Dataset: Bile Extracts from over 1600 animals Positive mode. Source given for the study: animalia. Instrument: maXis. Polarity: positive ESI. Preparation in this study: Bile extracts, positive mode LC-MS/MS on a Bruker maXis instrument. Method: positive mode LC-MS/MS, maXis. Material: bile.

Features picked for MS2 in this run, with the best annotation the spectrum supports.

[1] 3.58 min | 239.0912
105.072	89	C8H9+ (loss of C4H6O5)
109.066	96	C7H9O+ (loss of C5H6O4)
151.073	106
155.035	103	C7H7O4+ (loss of C5H8O)
161.057	85
165.058	183
168.041	154
179.071	296	C10H11O3+ (loss of C2H4O2)
197.080	999	C10H13O4+ (loss of C2H2O)
198.086	151
What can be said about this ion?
C12H15O5+; most likely C12H14O5 as [M+H]+. No structure assigned. Confidence 0.85.

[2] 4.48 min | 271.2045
109.105	326
131.087	359	C10H11+ (loss of C9H16O)
143.090	333
145.100	416	C11H13+ (loss of C8H14O)
147.119	550	C11H15+ (loss of C8H12O)
159.119	999	C12H15+ (loss of C7H12O)
161.133	439	C12H17+ (loss of C7H10O)
253.188	421
269.190	480
271.202	354
Annotation?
The ion is C19H27O+. Confidence 0.93.

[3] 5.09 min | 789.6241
213.163	41	C16H21+
323.273	31
341.282	999	C24H37O+
342.285	262
343.292	34
359.293	520	C24H39O2+
360.297	142
Best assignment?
Ion formula probably C48H85O8+. Class: Steroids and steroid derivatives. Confidence 0.88.
Structure candidates for C24H42O4 [2M+H]+, most likely first: 5beta-Cholane-3alpha,7alpha,12alpha,24-tetrol, CC(CCCO)C1CCC2C3C(O)CC4CC(O)CCC4(C)C3CC(O)C12C (0.19); CC(O)CC(C)C1CCC2C3C(O)CC4CC(O)CCC4(C)C3CC(O)C12C (0.03); other (0.78)

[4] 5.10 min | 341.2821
107.087	321	C8H11+
119.087	370	C9H11+
145.102	999	C11H13+ (loss of C13H24O)
147.117	493	C11H15+ (loss of C13H22O)
159.118	564	C12H15+ (loss of C12H22O)
171.117	374	C13H15+ (loss of C11H22O)
213.163	811	C16H21+ (loss of C8H16O)
227.181	311	C17H23+ (loss of C7H14O)
255.208	361
341.282	859	C24H37O+ (precursor)
What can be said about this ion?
The ion is C24H37O+. Class: Steroids and steroid derivatives. Confidence 1.00. May be an in-source fragment of 3.

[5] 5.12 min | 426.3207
159.119	76	C12H15+
199.150	95	C15H19+
213.165	112	C16H21+
227.137	54
227.178	54	C17H23+ (loss of C7H21NO5)
245.154	84
355.261	999	C24H35O2+ (loss of H9NO3)
356.263	267
373.274	69	C24H37O3+ (loss of 2 H2O + NH3)
411.212	50
Best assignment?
The ion is C24H44NO5+. Class: Steroids and steroid derivatives. Confidence 1.00.
